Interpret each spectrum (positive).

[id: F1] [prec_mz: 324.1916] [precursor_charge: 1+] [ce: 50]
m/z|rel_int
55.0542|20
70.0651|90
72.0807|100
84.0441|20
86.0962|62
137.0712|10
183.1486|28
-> Best ion formula, uncertain: C16H26N3O4+. (p = 0.53). tR 56 s.
Peak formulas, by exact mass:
  183.1486 C10H19N2O+
  137.0712 C7H9N2O+
  86.0962 C5H12N+
  84.0441 C4H6NO+
  72.0807 C4H10N+
  70.0651 C4H8N+
  55.0542 C4H7+

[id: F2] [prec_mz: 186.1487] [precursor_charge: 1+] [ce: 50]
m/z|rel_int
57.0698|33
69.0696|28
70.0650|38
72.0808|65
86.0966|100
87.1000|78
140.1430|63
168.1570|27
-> C10H20NO2+; most likely C10H19NO2 as [M+H]+. No structure assigned. (p = 0.94). tR 50 s.
Peak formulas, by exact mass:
  140.1430 C9H18N+
  86.0966 C5H12N+
  72.0808 C4H10N+
  70.0650 C4H8N+
  69.0696 C5H9+
  57.0698 C4H9+

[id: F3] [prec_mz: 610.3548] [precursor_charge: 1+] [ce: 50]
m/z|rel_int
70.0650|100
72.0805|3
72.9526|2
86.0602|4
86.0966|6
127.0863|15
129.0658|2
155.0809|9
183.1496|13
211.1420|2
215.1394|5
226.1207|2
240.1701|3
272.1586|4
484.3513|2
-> The ion is C28H48N7O8+. (p = 0.98). tR 52 s.
Peak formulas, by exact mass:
  215.1394 C10H19N2O3+
  183.1496 C10H19N2O+
  155.0809 C7H11N2O2+
  127.0863 C6H11N2O+
  86.0966 C5H12N+
  86.0602 C4H8NO+
  70.0650 C4H8N+

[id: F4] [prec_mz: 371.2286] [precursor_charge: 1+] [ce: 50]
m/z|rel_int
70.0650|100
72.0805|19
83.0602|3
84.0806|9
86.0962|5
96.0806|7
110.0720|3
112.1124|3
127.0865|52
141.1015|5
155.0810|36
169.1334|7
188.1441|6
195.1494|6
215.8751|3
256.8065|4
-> C17H31N4O5+; most likely C17H30N4O5 as [M+H]+. No structure assigned. (p = 0.99). tR 56 s.
Peak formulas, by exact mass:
  195.1494 C11H19N2O+
  188.1441 C13H18N+
  169.1334 C9H17N2O+
  155.0810 C7H11N2O2+
  141.1015 C7H13N2O+
  127.0865 C6H11N2O+
  96.0806 C6H10N+
  86.0962 C5H12N+
  84.0806 C5H10N+
  72.0805 C4H10N+
  70.0650 C4H8N+
Possible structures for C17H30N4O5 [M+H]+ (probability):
  CC(C)C(NC(=O)C(NC(=O)C1CCCN1C(=O)CN)C(C)C)C(=O)O (in silico), p=0.22
  other, p=0.78

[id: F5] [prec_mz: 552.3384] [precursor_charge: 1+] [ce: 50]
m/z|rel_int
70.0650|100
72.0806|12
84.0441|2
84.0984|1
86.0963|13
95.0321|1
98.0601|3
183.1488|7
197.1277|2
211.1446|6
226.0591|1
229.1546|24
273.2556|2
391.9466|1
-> The ion is C27H46N5O7+. (p = 0.91). tR 51 s.
Peak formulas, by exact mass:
  229.1546 C11H21N2O3+
  211.1446 C11H19N2O2+
  183.1488 C10H19N2O+
  86.0963 C5H12N+
  72.0806 C4H10N+
  70.0650 C4H8N+

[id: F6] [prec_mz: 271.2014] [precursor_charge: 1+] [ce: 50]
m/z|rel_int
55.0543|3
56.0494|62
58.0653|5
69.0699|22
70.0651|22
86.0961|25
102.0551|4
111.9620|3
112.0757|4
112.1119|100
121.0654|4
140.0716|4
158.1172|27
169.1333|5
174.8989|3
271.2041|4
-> C14H27N2O3+; most likely C14H26N2O3 as [M+H]+. No structure assigned. Likely class: Carboxylic acids and derivatives. (p = 0.83). tR 51 s.
Peak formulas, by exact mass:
  271.2041 precursor
  169.1333 C9H17N2O+
  158.1172 C8H16NO2+
  121.0654 C8H9O+
  112.1119 C7H14N+
  112.0757 C6H10NO+
  102.0551 C4H8NO2+
  86.0961 C5H12N+
  70.0651 C4H8N+
  69.0699 C5H9+
  58.0653 C3H8N+
  56.0494 C3H6N+

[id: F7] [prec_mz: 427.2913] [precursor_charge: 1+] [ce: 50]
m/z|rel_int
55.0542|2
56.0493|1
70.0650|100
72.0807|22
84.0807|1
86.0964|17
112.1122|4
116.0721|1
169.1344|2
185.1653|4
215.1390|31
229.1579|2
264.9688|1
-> C21H39N4O5+; most likely C21H38N4O5 as [M+H]+. No structure assigned. (p = 0.98). tR 51 s.
Peak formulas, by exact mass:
  215.1390 C10H19N2O3+
  86.0964 C5H12N+
  72.0807 C4H10N+
  70.0650 C4H8N+
Possible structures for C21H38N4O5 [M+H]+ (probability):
  CC(C)CC(NC(=O)C(N)C(C)C)C(=O)N1CCCC1C(=O)NC(C(=O)O)C(C)C, p=0.15
  CCC(C)C(NC(=O)C(N)C(C)C)C(=O)N1CCCC1C(=O)NC(C(=O)O)C(C)C (in silico), p=0.07
  other, p=0.78

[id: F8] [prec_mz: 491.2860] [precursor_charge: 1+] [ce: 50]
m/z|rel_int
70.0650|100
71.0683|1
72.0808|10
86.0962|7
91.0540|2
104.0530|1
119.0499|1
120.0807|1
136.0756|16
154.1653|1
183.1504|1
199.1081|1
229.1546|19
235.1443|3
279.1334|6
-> C25H39N4O6+; most likely C25H38N4O6 as [M+H]+. No structure assigned. Likely class: Polypeptides. (p = 0.99). tR 52 s.
Peak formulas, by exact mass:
  279.1334 C14H19N2O4+
  229.1546 C11H21N2O3+
  136.0756 C8H10NO+
  86.0962 C5H12N+
  72.0808 C4H10N+
  70.0650 C4H8N+
Possible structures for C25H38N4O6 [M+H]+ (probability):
  CC(C)CC(NC(=O)C(N)C(C)C)C(=O)N1CCCC1C(=O)NC(Cc1ccc(O)cc1)C(=O)O (in silico), p=0.07
  CCC(C)C(NC(=O)C(N)C(C)C)C(=O)N1CCCC1C(=O)NC(Cc1ccc(O)cc1)C(=O)O (in silico), p=0.05
  other, p=0.88

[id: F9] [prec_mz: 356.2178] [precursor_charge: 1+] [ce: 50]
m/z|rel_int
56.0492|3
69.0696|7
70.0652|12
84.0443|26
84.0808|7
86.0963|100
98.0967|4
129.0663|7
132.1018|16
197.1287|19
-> The ion is C17H30N3O5+. (p = 1.00). tR 54 s.
Peak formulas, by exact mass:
  197.1287 C10H17N2O2+
  132.1018 C6H14NO2+
  129.0663 C5H9N2O2+
  86.0963 C5H12N+
  84.0808 C5H10N+
  84.0443 C4H6NO+
  70.0652 C4H8N+
  69.0696 C5H9+

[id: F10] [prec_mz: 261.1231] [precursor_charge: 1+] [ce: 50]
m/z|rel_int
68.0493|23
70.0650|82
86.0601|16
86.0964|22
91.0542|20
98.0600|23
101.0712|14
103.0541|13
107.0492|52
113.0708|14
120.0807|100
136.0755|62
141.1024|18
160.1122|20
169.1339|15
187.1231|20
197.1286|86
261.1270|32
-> C14H16N2O3, [M+H]+: cyclo(tyrosyl-prolyl) or an isomer (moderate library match). O=C1C(Cc2ccc(O)cc2)N=C(O)C2CCCN12. tR 55 s.
Peak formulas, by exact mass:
  141.1024 C7H13N2O+
  136.0755 C8H10NO+
  120.0807 C8H10N+
  113.0708 C5H9N2O+
  107.0492 C7H7O+
  103.0541 C8H7+
  101.0712 C4H9N2O+
  98.0600 C5H8NO+
  91.0542 C7H7+
  86.0964 C5H12N+
  86.0601 C4H8NO+
  70.0650 C4H8N+
  68.0493 C4H6N+

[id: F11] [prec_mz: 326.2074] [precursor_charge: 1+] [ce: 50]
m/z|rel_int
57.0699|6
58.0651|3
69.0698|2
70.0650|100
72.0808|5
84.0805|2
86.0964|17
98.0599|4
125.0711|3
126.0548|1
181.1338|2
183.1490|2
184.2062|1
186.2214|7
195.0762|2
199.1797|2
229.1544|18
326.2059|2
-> C16H28N3O4+; most likely C16H27N3O4 as [M+H]+. No structure assigned. (p = 0.96). tR 50 s.
Peak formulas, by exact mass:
  326.2059 precursor
  229.1544 C11H21N2O3+
  86.0964 C5H12N+
  72.0808 C4H10N+
  70.0650 C4H8N+
  57.0699 C4H9+
Possible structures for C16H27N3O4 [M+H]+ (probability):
  Pro-Ile-Pro, CCC(C)C(NC(=O)C1CCCN1)C(=O)N1CCCC1C(=O)O, p=0.15
  Ile-Pro-Pro, CCC(C)C(N)C(=O)N1CCCC1C(=O)N1CCCC1C(=O)O, p=0.08
  Pro-Leu-Pro, CC(C)CC(NC(=O)C1CCCN1)C(=O)N1CCCC1C(=O)O, p=0.07
  other, p=0.70

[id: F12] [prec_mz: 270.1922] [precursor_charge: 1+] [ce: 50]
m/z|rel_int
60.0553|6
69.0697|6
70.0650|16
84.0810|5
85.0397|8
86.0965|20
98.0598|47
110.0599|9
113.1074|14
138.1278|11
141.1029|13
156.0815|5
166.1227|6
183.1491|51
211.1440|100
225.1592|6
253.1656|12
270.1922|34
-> C12H24N5O2+; most likely C12H23N5O2 as [M+H]+. No structure assigned. Likely class: Carboxylic acids and derivatives. (p = 0.99). tR 57 s.
Peak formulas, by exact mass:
  270.1922 precursor
  253.1656 C12H21N4O2+
  211.1440 C11H19N2O2+
  183.1491 C10H19N2O+
  166.1227 C10H16NO+
  141.1029 C7H13N2O+
  138.1278 C9H16N+
  113.1074 C6H13N2+
  110.0599 C6H8NO+
  98.0598 C5H8NO+
  86.0965 C5H12N+
  85.0397 C3H5N2O+
  84.0810 C5H10N+
  70.0650 C4H8N+
  69.0697 C5H9+
Possible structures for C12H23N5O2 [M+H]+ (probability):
  cyclo(L-Leu-Arg), CC(C)CC1NC(=O)C(CCCNC(=N)N)NC1=O, p=0.44
  CCC(C)C1NC(=O)C(CCCNC(=N)N)NC1=O (in silico), p=0.07
  other, p=0.49

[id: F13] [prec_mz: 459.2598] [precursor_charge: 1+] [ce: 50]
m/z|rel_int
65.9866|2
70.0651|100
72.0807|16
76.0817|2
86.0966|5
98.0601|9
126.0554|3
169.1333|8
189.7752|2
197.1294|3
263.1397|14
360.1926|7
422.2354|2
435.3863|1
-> C24H35N4O5+; most likely C24H34N4O5 as [M+H]+. No structure assigned. (p = 1.00). tR 53 s.
Peak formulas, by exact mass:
  263.1397 C14H19N2O3+
  169.1333 C9H17N2O+
  98.0601 C5H8NO+
  86.0966 C5H12N+
  72.0807 C4H10N+
  70.0651 C4H8N+
Possible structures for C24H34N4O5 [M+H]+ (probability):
  CC(C)C(N)C(=O)N1CCCC1C(=O)N1CCCC1C(=O)NC(Cc1ccccc1)C(=O)O (in silico), p=0.22
  other, p=0.78

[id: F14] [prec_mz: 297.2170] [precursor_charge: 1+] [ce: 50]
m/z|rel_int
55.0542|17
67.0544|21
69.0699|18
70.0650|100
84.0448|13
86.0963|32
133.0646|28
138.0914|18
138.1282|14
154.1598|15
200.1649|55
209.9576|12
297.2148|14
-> The ion is C16H29N2O3+. (p = 0.99). tR 50 s.
Peak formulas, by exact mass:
  297.2148 precursor
  200.1649 C11H22NO2+
  154.1598 C10H20N+
  138.1282 C9H16N+
  138.0914 C8H12NO+
  133.0646 C9H9O+
  86.0963 C5H12N+
  84.0448 C4H6NO+
  70.0650 C4H8N+
  69.0699 C5H9+
  67.0544 C5H7+
  55.0542 C4H7+

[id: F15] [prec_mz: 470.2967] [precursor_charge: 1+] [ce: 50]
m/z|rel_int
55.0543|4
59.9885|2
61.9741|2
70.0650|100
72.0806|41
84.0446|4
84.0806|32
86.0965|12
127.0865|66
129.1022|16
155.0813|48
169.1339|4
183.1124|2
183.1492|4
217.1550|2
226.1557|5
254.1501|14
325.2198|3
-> C22H40N5O6+; most likely C22H39N5O6 as [M+H]+. No structure assigned. (p = 0.98). tR 52 s.
Peak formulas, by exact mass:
  254.1501 C12H20N3O3+
  226.1557 C11H20N3O2+
  183.1492 C10H19N2O+
  155.0813 C7H11N2O2+
  129.1022 C6H13N2O+
  127.0865 C6H11N2O+
  86.0965 C5H12N+
  84.0806 C5H10N+
  84.0446 C4H6NO+
  72.0806 C4H10N+
  70.0650 C4H8N+
Possible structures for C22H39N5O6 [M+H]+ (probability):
  CC(C)C(NC(=O)C(NC(=O)C(NC(=O)C1CCCN1C(=O)CN)C(C)C)C(C)C)C(=O)O (in silico), p=0.21
  other, p=0.79

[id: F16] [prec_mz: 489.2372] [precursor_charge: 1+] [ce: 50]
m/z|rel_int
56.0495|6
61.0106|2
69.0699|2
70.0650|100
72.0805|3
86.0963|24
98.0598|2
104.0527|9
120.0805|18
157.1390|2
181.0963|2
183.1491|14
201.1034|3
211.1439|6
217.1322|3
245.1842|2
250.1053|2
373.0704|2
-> The ion is C21H37N4O7S+. (p = 0.98). tR 56 s.
Peak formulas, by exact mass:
  211.1439 C11H19N2O2+
  183.1491 C10H19N2O+
  120.0805 C8H10N+
  104.0527 C4H10NS+
  86.0963 C5H12N+
  70.0650 C4H8N+
  56.0495 C3H6N+

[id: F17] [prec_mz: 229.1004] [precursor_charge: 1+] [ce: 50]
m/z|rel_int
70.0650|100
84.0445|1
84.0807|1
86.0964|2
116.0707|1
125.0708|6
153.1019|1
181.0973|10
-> C10H17N2O2S+; most likely C10H16N2O2S as [M+H]+. No structure assigned. (p = 0.96). tR 55 s.
Peak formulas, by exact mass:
  181.0973 C9H13N2O2+
  125.0708 C6H9N2O+
  70.0650 C4H8N+
Possible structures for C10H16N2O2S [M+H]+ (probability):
  cyclo(methionylpropyl), CSCCC1NC(=O)C2CCCN2C1=O, p=0.49
  other, p=0.51

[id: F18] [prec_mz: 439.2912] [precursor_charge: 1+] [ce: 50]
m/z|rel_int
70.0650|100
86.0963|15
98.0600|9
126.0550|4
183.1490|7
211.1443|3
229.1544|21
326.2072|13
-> C22H39N4O5+; most likely C22H38N4O5 as [M+H]+. No structure assigned. (p = 1.00). tR 51 s.
Peak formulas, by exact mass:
  326.2072 C16H28N3O4+
  229.1544 C11H21N2O3+
  183.1490 C10H19N2O+
  98.0600 C5H8NO+
  86.0963 C5H12N+
  70.0650 C4H8N+
Possible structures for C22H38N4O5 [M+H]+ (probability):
  CC(C)CC(N)C(=O)N1CCCC1C(=O)N1CCCC1C(=O)NC(CC(C)C)C(=O)O, p=0.04
  CCC(C)C(NC(=O)C1CCCN1C(=O)C1CCCN1C(=O)C(N)CC(C)C)C(=O)O (in silico), p=0.04
  CCC(C)C(N)C(=O)N1CCCC1C(=O)N1CCCC1C(=O)NC(C(=O)O)C(C)CC (in silico), p=0.03
  CCC(C)C(N)C(=O)N1CCCC1C(=O)N1CCCC1C(=O)NC(CC(C)C)C(=O)O (in silico), p=0.03
  other, p=0.86

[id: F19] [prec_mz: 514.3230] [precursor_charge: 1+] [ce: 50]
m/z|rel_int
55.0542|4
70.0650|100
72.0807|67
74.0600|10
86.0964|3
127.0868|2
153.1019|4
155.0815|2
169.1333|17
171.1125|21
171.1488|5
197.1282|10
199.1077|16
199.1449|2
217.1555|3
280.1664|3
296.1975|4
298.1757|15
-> C24H44N5O7+; most likely C24H43N5O7 as [M+H]+. No structure assigned. (p = 0.99). tR 52 s.
Peak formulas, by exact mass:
  298.1757 C14H24N3O4+
  199.1077 C9H15N2O3+
  197.1282 C10H17N2O2+
  171.1488 C9H19N2O+
  171.1125 C8H15N2O2+
  169.1333 C9H17N2O+
  74.0600 C3H8NO+
  72.0807 C4H10N+
  70.0650 C4H8N+
  55.0542 C4H7+
Possible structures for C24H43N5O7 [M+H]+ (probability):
  CC(C)C(NC(=O)C(NC(=O)C(NC(=O)C1CCCN1C(=O)C(N)C(C)O)C(C)C)C(C)C)C(=O)O (in silico), p=0.22
  other, p=0.78

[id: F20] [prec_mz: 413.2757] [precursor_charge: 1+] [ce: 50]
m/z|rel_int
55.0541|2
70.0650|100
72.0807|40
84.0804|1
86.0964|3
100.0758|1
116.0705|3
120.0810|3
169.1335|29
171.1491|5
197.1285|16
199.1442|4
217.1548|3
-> C20H37N4O5+; most likely C20H36N4O5 as [M+H]+. No structure assigned. Likely class: Polypeptides. (p = 1.00). tR 51 s.
Peak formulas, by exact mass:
  197.1285 C10H17N2O2+
  171.1491 C9H19N2O+
  169.1335 C9H17N2O+
  72.0807 C4H10N+
  70.0650 C4H8N+
Possible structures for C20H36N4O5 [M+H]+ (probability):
  CC(C)C(NC(=O)C(NC(=O)C(NC(=O)C1CCCN1)C(C)C)C(C)C)C(=O)O (in silico), p=0.20
  other, p=0.80

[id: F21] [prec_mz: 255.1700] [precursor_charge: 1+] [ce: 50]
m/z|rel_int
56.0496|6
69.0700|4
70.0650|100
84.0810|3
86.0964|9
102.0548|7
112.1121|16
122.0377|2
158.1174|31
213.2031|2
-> C13H23N2O3+; most likely C13H22N2O3 as [M+H]+. No structure assigned. (p = 0.77). tR 57 s.
Peak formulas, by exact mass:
  158.1174 C8H16NO2+
  112.1121 C7H14N+
  102.0548 C4H8NO2+
  86.0964 C5H12N+
  70.0650 C4H8N+
  56.0496 C3H6N+

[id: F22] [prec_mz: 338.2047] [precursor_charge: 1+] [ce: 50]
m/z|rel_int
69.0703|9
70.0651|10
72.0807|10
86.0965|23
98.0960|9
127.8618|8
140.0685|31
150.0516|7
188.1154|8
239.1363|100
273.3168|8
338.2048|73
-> C15H29N3NaO4+; most likely C15H29N3O4 as [M+Na]+. No structure assigned. (p = 0.97). tR 55 s.
Peak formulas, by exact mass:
  338.2048 precursor
  239.1363 C10H20N2NaO3+
  188.1154 C9H15N3Na+
  140.0685 C5H11NNaO2+
  98.0960 C6H12N+
  86.0965 C5H12N+
  72.0807 C4H10N+
  70.0651 C4H8N+
  69.0703 C5H9+
Possible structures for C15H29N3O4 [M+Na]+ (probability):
  CC(C)C(N)C(=O)NC(C(=O)NC(C(=O)O)C(C)C)C(C)C, p=0.35
  other, p=0.65

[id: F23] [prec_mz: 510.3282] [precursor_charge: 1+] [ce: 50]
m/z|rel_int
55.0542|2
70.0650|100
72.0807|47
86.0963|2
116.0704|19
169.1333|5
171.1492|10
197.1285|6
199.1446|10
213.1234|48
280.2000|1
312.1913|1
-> The ion is C25H44N5O6+. (p = 1.00). tR 51 s.
Peak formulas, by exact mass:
  213.1234 C10H17N2O3+
  199.1446 C10H19N2O2+
  197.1285 C10H17N2O2+
  171.1492 C9H19N2O+
  169.1333 C9H17N2O+
  116.0704 C5H10NO2+
  72.0807 C4H10N+
  70.0650 C4H8N+

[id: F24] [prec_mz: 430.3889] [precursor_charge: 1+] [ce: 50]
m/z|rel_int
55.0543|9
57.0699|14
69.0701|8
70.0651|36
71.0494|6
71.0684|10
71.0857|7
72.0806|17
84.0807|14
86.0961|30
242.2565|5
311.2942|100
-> Formula only (level 4): ion C25H52NO4+; adduct uncertain. tR 51 s.
Peak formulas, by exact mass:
  311.2942 C20H39O2+
  86.0961 C5H12N+
  84.0807 C5H10N+
  72.0806 C4H10N+
  71.0857 C5H11+
  71.0494 C4H7O+
  70.0651 C4H8N+
  69.0701 C5H9+
  57.0699 C4H9+
  55.0543 C4H7+

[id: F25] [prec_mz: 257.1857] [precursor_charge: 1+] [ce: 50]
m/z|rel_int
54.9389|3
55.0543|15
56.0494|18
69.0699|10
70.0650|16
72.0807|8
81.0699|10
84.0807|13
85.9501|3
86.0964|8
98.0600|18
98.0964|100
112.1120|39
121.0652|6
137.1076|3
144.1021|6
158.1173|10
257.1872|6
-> C13H25N2O3+; most likely C13H24N2O3 as [M+H]+. No structure assigned. (p = 0.73). tR 52 s.
Peak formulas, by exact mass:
  257.1872 precursor
  158.1173 C8H16NO2+
  144.1021 C7H14NO2+
  121.0652 C8H9O+
  112.1120 C7H14N+
  98.0964 C6H12N+
  98.0600 C5H8NO+
  86.0964 C5H12N+
  84.0807 C5H10N+
  81.0699 C6H9+
  72.0807 C4H10N+
  70.0650 C4H8N+
  69.0699 C5H9+
  56.0494 C3H6N+
  55.0543 C4H7+

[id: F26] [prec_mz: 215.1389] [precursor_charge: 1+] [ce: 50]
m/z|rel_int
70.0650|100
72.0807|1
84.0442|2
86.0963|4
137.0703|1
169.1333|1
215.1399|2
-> The ion is C10H19N2O3+. (p = 1.00). tR 50 s.
Peak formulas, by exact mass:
  215.1399 precursor
  70.0650 C4H8N+

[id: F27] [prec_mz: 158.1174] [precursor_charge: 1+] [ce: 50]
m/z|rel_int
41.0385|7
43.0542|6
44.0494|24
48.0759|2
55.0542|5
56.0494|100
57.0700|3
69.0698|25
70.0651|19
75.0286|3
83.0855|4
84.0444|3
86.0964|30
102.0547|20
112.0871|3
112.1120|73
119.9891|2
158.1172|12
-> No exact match. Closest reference: 2-methyl-2-(piperidin-1-yl)propanoic acid, CC(C)(C(=O)O)N1CCCCC1 ([M+H]+ 172.1332), shifted by -14.0157 (-CH2). Ion C8H16NO2+, neutral C8H15NO2. The formula is firmer than the structure. tR 51 s.
Peak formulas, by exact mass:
  158.1172 precursor
  112.1120 C7H14N+
  86.0964 C5H12N+
  70.0651 C4H8N+
  69.0698 C5H9+
  56.0494 C3H6N+
  55.0542 C4H7+
  44.0494 C2H6N+
  41.0385 C3H5+

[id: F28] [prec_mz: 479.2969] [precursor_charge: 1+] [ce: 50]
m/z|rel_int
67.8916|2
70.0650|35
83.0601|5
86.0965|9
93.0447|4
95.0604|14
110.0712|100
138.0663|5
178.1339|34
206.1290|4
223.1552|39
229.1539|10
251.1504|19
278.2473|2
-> The ion is C23H39N6O5+. (p = 1.00). tR 57 s.
Peak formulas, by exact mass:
  251.1504 C12H19N4O2+
  229.1539 C11H21N2O3+
  223.1552 C11H19N4O+
  206.1290 C11H16N3O+
  178.1339 C10H16N3+
  138.0663 C6H8N3O+
  110.0712 C5H8N3+
  95.0604 C5H7N2+
  86.0965 C5H12N+
  83.0601 C4H7N2+
  70.0650 C4H8N+

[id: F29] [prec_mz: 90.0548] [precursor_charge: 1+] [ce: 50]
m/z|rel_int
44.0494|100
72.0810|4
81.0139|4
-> The ion is C3H8NO2+. (p = 1.00). tR 55 s.
Peak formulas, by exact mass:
  44.0494 C2H6N+
Possible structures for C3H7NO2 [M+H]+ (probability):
  Alanine, CC(N)C(=O)O, p=0.11
  beta-Alanine, NCCC(=O)O, p=0.05
  Sarcosine, CNCC(=O)O, p=0.04
  other, p=0.80

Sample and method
Organism: Escherichia coli
Instrument: Thermo Orbitrap Exploris 240
Time: 2 h
Strain: clinical isolate
Material: culture supernatant
Treatment: untreated growth control
This injection: timepoint: 2h
Dataset: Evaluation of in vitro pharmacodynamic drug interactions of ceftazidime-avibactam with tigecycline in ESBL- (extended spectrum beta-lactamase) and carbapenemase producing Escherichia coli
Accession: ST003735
